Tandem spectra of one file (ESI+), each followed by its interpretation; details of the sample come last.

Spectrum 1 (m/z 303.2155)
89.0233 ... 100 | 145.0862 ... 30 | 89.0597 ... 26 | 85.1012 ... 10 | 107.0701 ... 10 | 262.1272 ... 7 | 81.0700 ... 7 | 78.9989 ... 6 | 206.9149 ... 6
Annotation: C16H31O5+; most likely C16H30O5 as [M+H]+. No structure assigned. Estimated probability 0.97. Retention 5.9 min.
Annotated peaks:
81.0700 C6H9+
85.1012 C6H13+
89.0233 C3H5O3+
89.0597 C4H9O2+
107.0701 C4H11O3+ (loss of C12H20O2)
145.0862 C7H13O3+ (loss of C9H18O2)

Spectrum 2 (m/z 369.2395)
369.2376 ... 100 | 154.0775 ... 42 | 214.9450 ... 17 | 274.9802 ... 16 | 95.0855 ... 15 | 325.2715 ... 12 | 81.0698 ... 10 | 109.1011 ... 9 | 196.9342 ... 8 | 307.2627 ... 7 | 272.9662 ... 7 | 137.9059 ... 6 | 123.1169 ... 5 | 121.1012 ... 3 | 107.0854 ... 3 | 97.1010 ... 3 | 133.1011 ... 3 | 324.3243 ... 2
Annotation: The ion is C22H34NaO3+. Another ion of the same compound would help confirm this. Estimated probability 0.96. Retention 5.9 min.
Annotated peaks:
81.0698 C6H9+
95.0855 C7H11+
97.1010 C7H13+
107.0854 C8H11+
109.1011 C8H13+
121.1012 C9H13+
123.1169 C9H15+
133.1011 C10H13+
154.0775 C12H10+•
369.2376 precursor

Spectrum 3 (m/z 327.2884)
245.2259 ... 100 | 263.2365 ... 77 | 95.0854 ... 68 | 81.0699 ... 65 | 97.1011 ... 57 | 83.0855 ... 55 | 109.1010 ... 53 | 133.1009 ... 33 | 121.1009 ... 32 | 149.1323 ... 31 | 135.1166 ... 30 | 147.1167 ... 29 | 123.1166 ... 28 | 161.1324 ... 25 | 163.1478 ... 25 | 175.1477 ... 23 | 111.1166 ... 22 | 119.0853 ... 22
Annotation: The ion is C20H39O3+. Class: Fatty Acyls. Estimated probability 1.00. Retention 6.3 min.
Annotated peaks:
81.0699 C6H9+
83.0855 C6H11+
95.0854 C7H11+
97.1011 C7H13+
109.1010 C8H13+
111.1166 C8H15+
119.0853 C9H11+
121.1009 C9H13+
123.1166 C9H15+
133.1009 C10H13+ (loss of C10H26O3)
135.1166 C10H15+ (loss of C10H24O3)
147.1167 C11H15+ (loss of C9H24O3)
149.1323 C11H17+ (loss of C9H22O3)
161.1324 C12H17+ (loss of C8H22O3)
163.1478 C12H19+ (loss of C8H20O3)
175.1477 C13H19+ (loss of C7H20O3)
245.2259 C18H29+ (loss of C2H10O3)
263.2365 C18H31O+ (loss of C2H8O2)

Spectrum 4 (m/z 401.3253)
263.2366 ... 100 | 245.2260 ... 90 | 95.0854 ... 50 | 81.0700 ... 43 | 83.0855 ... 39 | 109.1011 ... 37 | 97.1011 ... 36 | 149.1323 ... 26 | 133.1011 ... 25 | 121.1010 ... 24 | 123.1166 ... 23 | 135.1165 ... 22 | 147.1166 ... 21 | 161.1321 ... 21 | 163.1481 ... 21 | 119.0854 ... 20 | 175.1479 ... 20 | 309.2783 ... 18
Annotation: Ion C23H45O5+; neutral C22H40O4, RDBE 3; structure open. Retention 6.3 min.
Annotated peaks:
81.0700 C6H9+
83.0855 C6H11+
95.0854 C7H11+
97.1011 C7H13+
109.1011 C8H13+
119.0854 C9H11+
121.1010 C9H13+
123.1166 C9H15+
133.1011 C10H13+
135.1165 C10H15+
147.1166 C11H15+
149.1323 C11H17+
161.1321 C12H17+
163.1481 C12H19+
175.1479 C13H19+
309.2783 C20H37O2+ (loss of C3H8O3)

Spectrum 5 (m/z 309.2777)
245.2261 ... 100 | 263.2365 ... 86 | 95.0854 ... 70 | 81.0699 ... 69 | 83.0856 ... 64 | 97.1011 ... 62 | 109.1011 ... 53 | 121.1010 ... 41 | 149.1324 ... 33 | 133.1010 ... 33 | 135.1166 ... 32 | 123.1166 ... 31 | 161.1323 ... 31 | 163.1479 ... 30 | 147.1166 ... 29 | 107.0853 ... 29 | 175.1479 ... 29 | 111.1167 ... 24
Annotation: FA 18:2 ethyl ester, C20H36O2, [M+H]+ (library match). Co-elutes with scan 4, which gives this ion as a fragment: possibly formed in the source. Retention 6.4 min.
Annotated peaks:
81.0699 C6H9+
83.0856 C6H11+
95.0854 C7H11+
97.1011 C7H13+
107.0853 C8H11+
109.1011 C8H13+
111.1167 C8H15+ (loss of C12H22O2)
121.1010 C9H13+ (loss of C11H24O2)
123.1166 C9H15+ (loss of C11H22O2)
133.1010 C10H13+ (loss of C10H24O2)
135.1166 C10H15+ (loss of C10H22O2)
147.1166 C11H15+ (loss of C9H22O2)
149.1324 C11H17+ (loss of C9H20O2)
161.1323 C12H17+ (loss of C8H20O2)
163.1479 C12H19+ (loss of C8H18O2)
245.2261 C18H29+ (loss of C2H8O2)
263.2365 C18H31O+ (loss of C2H6O)

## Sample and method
Organism: Homo sapiens
Acquired on: Q Exactive
Study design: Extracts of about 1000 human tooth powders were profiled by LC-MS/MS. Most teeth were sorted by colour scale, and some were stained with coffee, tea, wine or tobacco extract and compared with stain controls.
Clinical group: no disease reported
Extract: methanol-water (1:1)
Method: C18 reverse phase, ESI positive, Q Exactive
Material: tooth powder
Dataset: phase2 1000 teeth
